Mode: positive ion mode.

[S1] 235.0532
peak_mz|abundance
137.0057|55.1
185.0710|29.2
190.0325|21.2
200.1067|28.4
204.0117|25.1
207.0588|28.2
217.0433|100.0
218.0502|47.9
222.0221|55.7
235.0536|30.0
Likely formula C11H10N2O2S ([M+H]+, ion C11H11N2O2S+). It comes off at 879 s.
Peaks: m/z 235.0536 precursor; m/z 218.0502 C11H10N2OS+•; m/z 217.0433 C11H9N2OS+ (loss of H2O); m/z 207.0588 C10H11N2OS+ (loss of CO); m/z 204.0117 C10H6NO2S+ (loss of CH5N); m/z 185.0710 C11H9N2O+ (loss of H2OS); m/z 137.0057 C7H5OS+ (loss of C4H6N2O)

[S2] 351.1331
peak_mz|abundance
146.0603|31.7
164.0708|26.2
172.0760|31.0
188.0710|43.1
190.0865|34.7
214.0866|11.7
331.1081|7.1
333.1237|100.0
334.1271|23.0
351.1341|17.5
Likely formula C20H18N2O4 ([M+H]+, ion C20H19N2O4+). It comes off at 889 s.
Peaks: m/z 351.1341 precursor; m/z 333.1237 C20H17N2O3+ (loss of H2O); m/z 214.0866 C13H12NO2+; m/z 190.0865 C11H12NO2+; m/z 188.0710 C11H10NO2+; m/z 172.0760 C11H10NO+; m/z 164.0708 C9H10NO2+; m/z 146.0603 C9H8NO+

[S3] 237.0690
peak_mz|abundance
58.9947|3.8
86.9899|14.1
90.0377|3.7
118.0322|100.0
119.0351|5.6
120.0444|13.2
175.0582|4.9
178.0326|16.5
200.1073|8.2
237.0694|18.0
Likely formula C11H12N2O2S ([M+H]+, ion C11H13N2O2S+). It comes off at 895 s.
Structure candidates for C11H12N2O2S [M+H]+, most likely first: CNC(=O)C1CSC(c2ccccc2O)=N1 (in silico) 0.19; not listed 0.81
Peaks: m/z 237.0694 precursor; m/z 178.0326 C9H8NOS+ (loss of C2H5NO); m/z 120.0444 C7H6NO+; m/z 118.0322 C4H8NOS+; m/z 86.9899 C3H3OS+

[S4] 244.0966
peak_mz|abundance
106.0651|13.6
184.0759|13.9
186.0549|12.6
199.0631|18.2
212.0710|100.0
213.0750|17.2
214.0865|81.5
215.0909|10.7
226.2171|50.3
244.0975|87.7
Ion formula C14H14NO3+; adduct and structure open. It comes off at 900 s.
Peaks: m/z 244.0975 precursor; m/z 214.0865 C13H12NO2+ (loss of CH2O); m/z 212.0710 C13H10NO2+ (loss of CH4O); m/z 199.0631 C12H9NO2+•; m/z 186.0549 C11H8NO2+ (loss of C3H6O); m/z 184.0759 C12H10NO+ (loss of C2H4O2); m/z 106.0651 C7H8N+

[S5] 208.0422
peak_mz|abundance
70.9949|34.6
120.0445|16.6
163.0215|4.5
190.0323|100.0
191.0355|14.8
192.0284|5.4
Likely formula C10H9NO2S ([M+H]+, ion C10H10NO2S+). Class: Azoles. It comes off at 907 s.
Structure candidates for C10H9NO2S [M+H]+, most likely first: Aeruginol, OCc1csc(-c2ccccc2O)n1 0.29; 4-[4-(hydroxymethyl)-1,3-thiazol-2-yl]phenol, OCc1csc(-c2ccc(O)cc2)n1 0.07; not listed 0.64
Peaks: m/z 163.0215 C9H7OS+ (loss of CH3NO); m/z 120.0445 C7H6NO+ (loss of C3H4OS); m/z 70.9949 C3H3S+

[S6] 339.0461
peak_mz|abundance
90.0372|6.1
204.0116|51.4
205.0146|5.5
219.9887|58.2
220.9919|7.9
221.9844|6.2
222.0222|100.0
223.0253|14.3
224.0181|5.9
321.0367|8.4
Likely formula C14H14N2O4S2 ([M+H]+, ion C14H15N2O4S2+). It comes off at 911 s.
Peaks: m/z 321.0367 C14H13N2O3S2+ (loss of H2O); m/z 222.0222 C10H8NO3S+; m/z 219.9887 C10H6NOS2+; m/z 204.0116 C10H6NO2S+; m/z 90.0372 C3H8NS+

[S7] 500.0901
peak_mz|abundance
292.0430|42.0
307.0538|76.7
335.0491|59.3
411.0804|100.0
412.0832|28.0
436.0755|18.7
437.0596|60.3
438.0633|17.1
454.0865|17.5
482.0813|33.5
Best formula C24H11F2N7O4 as [M+H]+; not identified further. It comes off at 913 s.
Peaks: m/z 454.0865 C23H10F2N7O2+ (loss of CH2O2)

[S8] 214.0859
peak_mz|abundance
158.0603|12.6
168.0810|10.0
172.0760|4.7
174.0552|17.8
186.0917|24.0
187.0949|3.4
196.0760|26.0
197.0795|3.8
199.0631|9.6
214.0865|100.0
Ion formula C13H12NO2+; adduct and structure open. It comes off at 923 s.
Peaks: m/z 214.0865 precursor; m/z 199.0631 C12H9NO2+•; m/z 196.0760 C13H10NO+ (loss of H2O); m/z 186.0917 C12H12NO+ (loss of CO); m/z 174.0552 C10H8NO2+ (loss of C3H4); m/z 172.0760 C11H10NO+ (loss of C2H2O); m/z 168.0810 C12H10N+ (loss of CH2O2); m/z 158.0603 C10H8NO+ (loss of C3H4O)

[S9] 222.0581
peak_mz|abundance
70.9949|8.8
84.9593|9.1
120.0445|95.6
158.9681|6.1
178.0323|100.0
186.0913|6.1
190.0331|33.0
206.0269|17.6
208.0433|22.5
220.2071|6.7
Ion formula C11H12NO2S+; adduct and structure open. It comes off at 923 s.
Peaks: m/z 208.0433 C10H10NO2S+ (loss of CH2); m/z 206.0269 C10H8NO2S+ (loss of CH4); m/z 178.0323 C9H8NOS+ (loss of C2H4O); m/z 120.0445 C7H6NO+; m/z 70.9949 C3H3S+

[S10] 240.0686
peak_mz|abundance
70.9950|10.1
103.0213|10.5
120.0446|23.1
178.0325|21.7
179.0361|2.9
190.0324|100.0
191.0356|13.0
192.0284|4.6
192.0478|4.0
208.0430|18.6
Likely formula C11H13NO3S ([M+H]+, ion C11H14NO3S+). It comes off at 925 s.
Structure candidates for C11H13NO3S [M+H]+, most likely first: COC(O)C1CSC(c2ccccc2O)=N1 (in silico) 0.09; COCC1(O)CSC(c2ccccc2O)=N1 (in silico) 0.04; COC1(CO)CSC(c2ccccc2O)=N1 (in silico) 0.03; COC1SC(c2ccccc2O)=NC1CO (in silico) 0.03; not listed 0.81
Peaks: m/z 208.0430 C10H10NO2S+ (loss of CH4O); m/z 178.0325 C9H8NOS+ (loss of C2H6O2); m/z 120.0446 C7H6NO+; m/z 103.0213 C4H7OS+; m/z 70.9950 C3H3S+

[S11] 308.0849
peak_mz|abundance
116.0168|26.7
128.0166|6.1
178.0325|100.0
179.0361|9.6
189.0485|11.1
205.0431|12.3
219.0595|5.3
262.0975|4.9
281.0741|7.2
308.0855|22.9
Formula only (level 4): ion C17H14N3OS+; adduct uncertain. It comes off at 929 s.
Peaks: m/z 308.0855 precursor; m/z 281.0741 C16H13N2OS+ (loss of HCN); m/z 262.0975 C16H12N3O+ (loss of CH2S); m/z 219.0595 C11H11N2OS+ (loss of C6H3N); m/z 205.0431 C10H9N2OS+; m/z 189.0485 C10H9N2S+; m/z 178.0325 C9H8NOS+; m/z 128.0166 C5H6NOS+; m/z 116.0168 C4H6NOS+

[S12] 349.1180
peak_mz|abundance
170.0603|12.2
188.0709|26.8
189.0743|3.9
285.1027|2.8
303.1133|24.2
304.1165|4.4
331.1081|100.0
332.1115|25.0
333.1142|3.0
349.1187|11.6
Likely formula C20H16N2O4 ([M+H]+, ion C20H17N2O4+). It comes off at 944 s.
Peaks: m/z 349.1187 precursor; m/z 331.1081 C20H15N2O3+ (loss of H2O); m/z 303.1133 C19H15N2O2+ (loss of CH2O2); m/z 188.0709 C11H10NO2+; m/z 170.0603 C11H8NO+

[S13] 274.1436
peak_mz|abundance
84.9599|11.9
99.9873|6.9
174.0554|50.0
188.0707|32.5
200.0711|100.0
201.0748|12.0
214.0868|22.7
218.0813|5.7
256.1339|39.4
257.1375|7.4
Likely formula C16H19NO3 ([M+H]+, ion C16H20NO3+). It comes off at 945 s.
Peaks: m/z 256.1339 C16H18NO2+ (loss of H2O); m/z 218.0813 C12H12NO3+ (loss of C4H8); m/z 214.0868 C13H12NO2+ (loss of C3H8O); m/z 200.0711 C12H10NO2+ (loss of C4H10O); m/z 188.0707 C11H10NO2+ (loss of C5H10O); m/z 174.0554 C10H8NO2+

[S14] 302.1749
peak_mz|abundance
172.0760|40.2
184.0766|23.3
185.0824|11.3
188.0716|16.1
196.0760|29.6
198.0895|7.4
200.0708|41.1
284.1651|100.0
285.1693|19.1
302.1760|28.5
Likely formula C18H23NO3 ([M+H]+, ion C18H24NO3+). It comes off at 945 s.
Peaks: m/z 302.1760 precursor; m/z 284.1651 C18H22NO2+ (loss of H2O); m/z 200.0708 C12H10NO2+; m/z 188.0716 C11H10NO2+; m/z 184.0766 C12H10NO+; m/z 172.0760 C11H10NO+

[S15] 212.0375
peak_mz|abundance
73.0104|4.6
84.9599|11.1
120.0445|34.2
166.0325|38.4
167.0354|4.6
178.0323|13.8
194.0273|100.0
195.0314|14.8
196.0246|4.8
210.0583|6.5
Likely formula C9H9NO3S ([M+H]+, ion C9H10NO3S+). It comes off at 951 s.
Peaks: m/z 194.0273 C9H8NO2S+ (loss of H2O); m/z 166.0325 C8H8NOS+ (loss of CH2O2); m/z 120.0445 C7H6NO+ (loss of C2H4O2S); m/z 73.0104 C3H5S+

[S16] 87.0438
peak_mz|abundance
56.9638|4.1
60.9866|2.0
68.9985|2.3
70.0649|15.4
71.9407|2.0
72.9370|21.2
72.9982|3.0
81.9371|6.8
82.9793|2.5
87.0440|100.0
No confident match or formula. It comes off at 954 s.

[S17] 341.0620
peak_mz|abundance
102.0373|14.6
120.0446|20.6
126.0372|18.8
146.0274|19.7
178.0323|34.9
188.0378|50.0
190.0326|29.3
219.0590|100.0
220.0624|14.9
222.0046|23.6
Likely formula C14H16N2O4S2 ([M+H]+, ion C14H17N2O4S2+). Class: Carboxylic acids and derivatives. It comes off at 960 s.
Peaks: m/z 222.0046 C10H8NOS2+; m/z 219.0590 C11H11N2OS+; m/z 188.0378 C7H10NO3S+; m/z 178.0323 C9H8NOS+; m/z 146.0274 C5H8NO2S+; m/z 126.0372 C6H8NS+; m/z 120.0446 C7H6NO+; m/z 102.0373 C4H8NS+

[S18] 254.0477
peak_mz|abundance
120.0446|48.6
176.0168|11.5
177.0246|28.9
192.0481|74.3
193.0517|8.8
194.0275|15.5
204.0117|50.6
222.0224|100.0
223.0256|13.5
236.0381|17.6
Likely formula C11H11NO4S ([M+H]+, ion C11H12NO4S+). It comes off at 968 s.
Peaks: m/z 236.0381 C11H10NO3S+ (loss of H2O); m/z 222.0224 C10H8NO3S+ (loss of CH4O); m/z 204.0117 C10H6NO2S+ (loss of CH6O2); m/z 194.0275 C9H8NO2S+ (loss of C2H4O2); m/z 192.0481 C10H10NOS+ (loss of CH2O3); m/z 177.0246 C9H7NOS+•; m/z 176.0168 C9H6NOS+ (loss of C2H6O3); m/z 120.0446 C7H6NO+

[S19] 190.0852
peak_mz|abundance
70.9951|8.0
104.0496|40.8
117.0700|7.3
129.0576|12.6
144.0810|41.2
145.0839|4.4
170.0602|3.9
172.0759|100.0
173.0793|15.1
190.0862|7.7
Likely formula C11H11NO2 ([M+H]+, ion C11H12NO2+). It comes off at 970 s.
Peaks: m/z 190.0862 precursor; m/z 172.0759 C11H10NO+ (loss of H2O); m/z 144.0810 C10H10N+ (loss of CH2O2); m/z 129.0576 C9H7N+•; m/z 117.0700 C9H9+ (loss of C2H3NO2); m/z 104.0496 C7H6N+ (loss of C4H6O2)

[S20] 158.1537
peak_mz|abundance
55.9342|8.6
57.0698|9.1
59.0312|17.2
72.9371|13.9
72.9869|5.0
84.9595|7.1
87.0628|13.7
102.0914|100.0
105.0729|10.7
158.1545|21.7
Ion formula C9H20NO+; adduct and structure open. It comes off at 1008 s.
Peaks: m/z 158.1545 precursor; m/z 102.0914 C5H12NO+ (loss of C4H8); m/z 57.0698 C4H9+

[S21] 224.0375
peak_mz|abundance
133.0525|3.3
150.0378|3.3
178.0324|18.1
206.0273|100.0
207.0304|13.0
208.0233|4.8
Likely formula C10H9NO3S ([M+H]+, ion C10H10NO3S+). It comes off at 1016 s.
Structure candidates for C10H9NO3S [M+H]+, most likely first: Dihydroaeruginoic acid, O=C(O)C1CSC(c2ccccc2O)=N1 0.13; not listed 0.87
Peaks: m/z 206.0273 C10H8NO2S+ (loss of H2O); m/z 178.0324 C9H8NOS+ (loss of CH2O2)

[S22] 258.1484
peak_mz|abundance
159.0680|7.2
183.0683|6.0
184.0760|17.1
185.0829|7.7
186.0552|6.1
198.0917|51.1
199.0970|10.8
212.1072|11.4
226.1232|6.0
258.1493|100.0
Precursor ion composition C16H20NO2+; no structure assigned. It comes off at 1023 s.
Peaks: m/z 258.1493 precursor; m/z 226.1232 C15H16NO+ (loss of CH4O); m/z 212.1072 C14H14NO+ (loss of C2H6O); m/z 198.0917 C13H12NO+ (loss of C3H8O); m/z 186.0552 C11H8NO2+ (loss of C5H12); m/z 185.0829 C12H11NO+•; m/z 184.0760 C12H10NO+ (loss of C4H10O); m/z 183.0683 C12H9NO+•; m/z 159.0680 C10H9NO+•

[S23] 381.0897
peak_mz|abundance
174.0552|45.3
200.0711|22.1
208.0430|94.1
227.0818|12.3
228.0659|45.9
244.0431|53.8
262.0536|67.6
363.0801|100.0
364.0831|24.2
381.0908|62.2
Likely formula C20H16N2O4S ([M+H]+, ion C20H17N2O4S+). It comes off at 1031 s.
Peaks: m/z 381.0908 precursor; m/z 363.0801 C20H15N2O3S+ (loss of H2O); m/z 262.0536 C13H12NO3S+; m/z 244.0431 C13H10NO2S+; m/z 228.0659 C13H10NO3+; m/z 227.0818 C13H11N2O2+; m/z 208.0430 C10H10NO2S+; m/z 200.0711 C12H10NO2+; m/z 174.0552 C10H8NO2+

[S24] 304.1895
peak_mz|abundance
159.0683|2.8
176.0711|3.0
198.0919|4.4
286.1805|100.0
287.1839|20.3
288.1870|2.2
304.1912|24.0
Ion formula C18H26NO3+; adduct and structure open. It comes off at 1044 s.
Peaks: m/z 304.1912 precursor; m/z 286.1805 C18H24NO2+ (loss of H2O)

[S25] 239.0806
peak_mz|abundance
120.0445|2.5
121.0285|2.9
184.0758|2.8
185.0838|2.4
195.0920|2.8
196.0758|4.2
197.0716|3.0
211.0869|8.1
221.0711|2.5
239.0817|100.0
C14H10N2O2, [M+H]+: O=c1[nH]c(-c2ccccc2O)nc2ccccc12 or an isomer (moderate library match). Compound class: Organoheterocyclic compounds / Diazanaphthalenes. It comes off at 1047 s.
Peaks: m/z 239.0817 precursor; m/z 221.0711 C14H9N2O+ (loss of H2O); m/z 211.0869 C13H11N2O+ (loss of CO); m/z 197.0716 C12H9N2O+ (loss of C2H2O); m/z 196.0758 C13H10NO+ (loss of HNCO); m/z 195.0920 C13H11N2+ (loss of CO2); m/z 184.0758 C12H10NO+ (loss of C2HNO); m/z 121.0285 C7H5O2+; m/z 120.0445 C7H6NO+

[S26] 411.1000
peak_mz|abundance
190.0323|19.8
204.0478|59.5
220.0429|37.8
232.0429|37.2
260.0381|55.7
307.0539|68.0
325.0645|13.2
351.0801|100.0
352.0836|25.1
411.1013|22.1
Likely formula C21H18N2O5S ([M+H]+, ion C21H19N2O5S+). It comes off at 1053 s.
Peaks: m/z 411.1013 precursor; m/z 351.0801 C19H15N2O3S+ (loss of C2H4O2); m/z 325.0645 C17H13N2O3S+ (loss of C4H6O2); m/z 307.0539 C17H11N2O2S+; m/z 260.0381 C13H10NO3S+; m/z 232.0429 C12H10NO2S+; m/z 220.0429 C11H10NO2S+; m/z 204.0478 C11H10NOS+

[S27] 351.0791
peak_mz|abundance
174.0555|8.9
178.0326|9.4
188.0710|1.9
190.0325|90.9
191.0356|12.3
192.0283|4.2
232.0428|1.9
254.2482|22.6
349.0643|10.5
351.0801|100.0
Likely formula C19H14N2O3S ([M+H]+, ion C19H15N2O3S+). It comes off at 1057 s.
Peaks: m/z 351.0801 precursor; m/z 178.0326 C9H8NOS+; m/z 174.0555 C10H8NO2+

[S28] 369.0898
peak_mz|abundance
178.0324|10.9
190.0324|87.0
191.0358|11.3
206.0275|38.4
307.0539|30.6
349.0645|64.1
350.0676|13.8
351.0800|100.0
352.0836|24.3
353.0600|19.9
Likely formula C19H16N2O4S ([M+H]+, ion C19H17N2O4S+). It comes off at 1060 s.
Peaks: m/z 353.0600 C18H13N2O4S+ (loss of CH4); m/z 351.0800 C19H15N2O3S+ (loss of H2O); m/z 307.0539 C17H11N2O2S+ (loss of C2H6O2); m/z 206.0275 C10H8NO2S+; m/z 178.0324 C9H8NOS+

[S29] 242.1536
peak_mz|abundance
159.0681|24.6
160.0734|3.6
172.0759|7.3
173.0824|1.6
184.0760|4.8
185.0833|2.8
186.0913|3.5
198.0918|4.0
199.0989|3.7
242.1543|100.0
Level 2: 2-(hept-2-en-1-yl)quinolin-4(1H)-one | C16H19NO | [M+H]+ | CCCCC=CCc1cc(=O)c2ccccc2[nH]1. Compound class: Organoheterocyclic compounds > Quinolines and derivatives. It comes off at 1085 s.
Peaks: m/z 242.1543 precursor; m/z 199.0989 C13H13NO+•; m/z 198.0918 C13H12NO+ (loss of C3H8); m/z 186.0913 C12H12NO+ (*C=CCc1cc(=O)c2ccccc2[nH]1); m/z 185.0833 C12H11NO+•; m/z 184.0760 C12H10NO+ (*C=CCc1cc(=O)c2ccccc2[nH]1); m/z 172.0759 C11H10NO+ (loss of C5H10); m/z 159.0681 C10H9NO+•

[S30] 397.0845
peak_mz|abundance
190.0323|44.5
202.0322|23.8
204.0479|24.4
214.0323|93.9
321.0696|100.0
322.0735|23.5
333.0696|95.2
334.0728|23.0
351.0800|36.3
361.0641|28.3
Likely formula C20H16N2O5S ([M+H]+, ion C20H17N2O5S+). It comes off at 1093 s.
Peaks: m/z 361.0641 C20H13N2O3S+ (loss of 2 H2O); m/z 351.0800 C19H15N2O3S+ (loss of CH2O2); m/z 333.0696 C19H13N2O2S+ (loss of CH2O2 + H2O); m/z 321.0696 C18H13N2O2S+ (loss of C2H4O3); m/z 214.0323 C12H8NOS+; m/z 204.0479 C11H10NOS+; m/z 202.0322 C11H8NOS+

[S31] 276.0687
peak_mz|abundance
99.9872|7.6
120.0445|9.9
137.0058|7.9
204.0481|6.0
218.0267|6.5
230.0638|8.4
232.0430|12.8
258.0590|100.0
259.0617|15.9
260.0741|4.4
Likely formula C14H13NO3S ([M+H]+, ion C14H14NO3S+). It comes off at 1097 s.
Peaks: m/z 258.0590 C14H12NO2S+ (loss of H2O); m/z 232.0430 C12H10NO2S+ (loss of C2H4O); m/z 230.0638 C13H12NOS+ (loss of CH2O2); m/z 218.0267 C11H8NO2S+ (loss of C3H6O); m/z 204.0481 C11H10NOS+ (loss of C3H4O2); m/z 137.0058 C7H5OS+; m/z 120.0445 C7H6NO+

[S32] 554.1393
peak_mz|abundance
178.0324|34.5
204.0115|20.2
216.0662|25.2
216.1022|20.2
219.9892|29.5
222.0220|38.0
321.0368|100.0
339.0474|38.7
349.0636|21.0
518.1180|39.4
C19H21FN9O10+ fits the precursor and fragments; [M+H]+ of C19H20FN9O10. Structure not assigned. It comes off at 1099 s.
Peaks: m/z 518.1180 C19H17FN9O8+ (loss of 2 H2O); m/z 219.9892 C6H3FNO7+; m/z 216.1022 C13H14NO2+

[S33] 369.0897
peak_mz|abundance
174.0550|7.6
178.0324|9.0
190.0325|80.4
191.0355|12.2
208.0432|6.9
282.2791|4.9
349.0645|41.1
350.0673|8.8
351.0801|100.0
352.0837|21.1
Likely formula C19H16N2O4S ([M+H]+, ion C19H17N2O4S+). It comes off at 1118 s.
Peaks: m/z 351.0801 C19H15N2O3S+ (loss of H2O); m/z 208.0432 C10H10NO2S+; m/z 178.0324 C9H8NOS+; m/z 174.0550 C10H8NO2+

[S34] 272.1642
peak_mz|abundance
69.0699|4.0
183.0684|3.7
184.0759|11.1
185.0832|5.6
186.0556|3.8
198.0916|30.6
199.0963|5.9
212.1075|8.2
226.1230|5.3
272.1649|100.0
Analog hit: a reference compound | CCCCCC=CCc1c(C)c(O)c2ccccc2[n+]1[O-] | [M+H]+ | delta -14.0157 | -CH2. Formula C17H21NO2, [M+H]+. Treat the relationship as a lead only. It comes off at 1126 s.
Peaks: m/z 272.1649 precursor; m/z 226.1230 C15H16NO+ (loss of C2H6O); m/z 212.1075 C14H14NO+ (loss of C3H8O); m/z 198.0916 C13H12NO+ (loss of C4H10O); m/z 186.0556 C11H8NO2+ (loss of C6H14); m/z 185.0832 C12H11NO+•; m/z 184.0759 C12H10NO+ (loss of C5H12O); m/z 183.0684 C12H9NO+•

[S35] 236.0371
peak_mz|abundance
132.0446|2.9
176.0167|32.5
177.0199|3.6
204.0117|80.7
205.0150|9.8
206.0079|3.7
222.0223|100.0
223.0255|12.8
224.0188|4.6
Likely formula C11H9NO3S ([M+H]+, ion C11H10NO3S+). It comes off at 1142 s.
Structure candidates for C11H9NO3S [M+H]+, most likely first: methyl 2-(2-hydroxyphenyl)-thiazole-4-carboxylate, COC(=O)c1csc(-c2ccccc2O)n1 0.43; methyl 2-(4-hydroxyphenyl)-1,3-thiazole-4-carboxylate, COC(=O)c1csc(-c2ccc(O)cc2)n1 0.12; methyl 4-hydroxy-2-sulfanylidene-1H-quinoline-3-carboxylate, COC(=O)c1c(O)c2ccccc2[nH]c1=S 0.03; not listed 0.42
Peaks: m/z 222.0223 C10H8NO3S+ (loss of CH2); m/z 204.0117 C10H6NO2S+ (loss of CH4O); m/z 176.0167 C9H6NOS+ (loss of C2H4O2)

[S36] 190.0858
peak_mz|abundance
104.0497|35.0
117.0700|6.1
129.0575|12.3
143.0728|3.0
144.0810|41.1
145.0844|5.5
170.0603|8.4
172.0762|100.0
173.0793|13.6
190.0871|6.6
Likely formula C11H11NO2 ([M+H]+, ion C11H12NO2+). It comes off at 1144 s.
Peaks: m/z 190.0871 precursor; m/z 172.0762 C11H10NO+ (loss of H2O); m/z 144.0810 C10H10N+ (loss of CH2O2); m/z 129.0575 C9H7N+•; m/z 117.0700 C9H9+ (loss of C2H3NO2); m/z 104.0497 C7H6N+ (loss of C4H6O2)

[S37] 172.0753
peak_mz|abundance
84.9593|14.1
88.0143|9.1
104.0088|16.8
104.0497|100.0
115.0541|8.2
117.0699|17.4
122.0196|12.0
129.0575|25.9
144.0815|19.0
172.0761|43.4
Ion formula C11H10NO+; adduct and structure open. It comes off at 1146 s.
Peaks: m/z 172.0761 precursor; m/z 144.0815 C10H10N+ (loss of CO); m/z 129.0575 C9H7N+•; m/z 117.0699 C9H9+ (loss of C2HNO); m/z 115.0541 C9H7+ (loss of C2H3NO); m/z 104.0497 C7H6N+ (loss of C4H4O)

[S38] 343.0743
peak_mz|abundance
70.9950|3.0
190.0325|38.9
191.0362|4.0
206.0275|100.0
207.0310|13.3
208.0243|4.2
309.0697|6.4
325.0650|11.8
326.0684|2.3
Likely formula C17H14N2O4S ([M+H]+, ion C17H15N2O4S+). Class: Benzene and substituted derivatives. It comes off at 1153 s.
Peaks: m/z 325.0650 C17H13N2O3S+ (loss of H2O); m/z 206.0275 C10H8NO2S+

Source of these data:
Organism or sample type: Pseudomonas aeruginosa
Mass spectrometer: maXis
Preparation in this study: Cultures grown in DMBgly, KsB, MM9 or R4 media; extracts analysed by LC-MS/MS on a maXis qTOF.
Sample: medium: DMBgly; strain: TUEPA
Project: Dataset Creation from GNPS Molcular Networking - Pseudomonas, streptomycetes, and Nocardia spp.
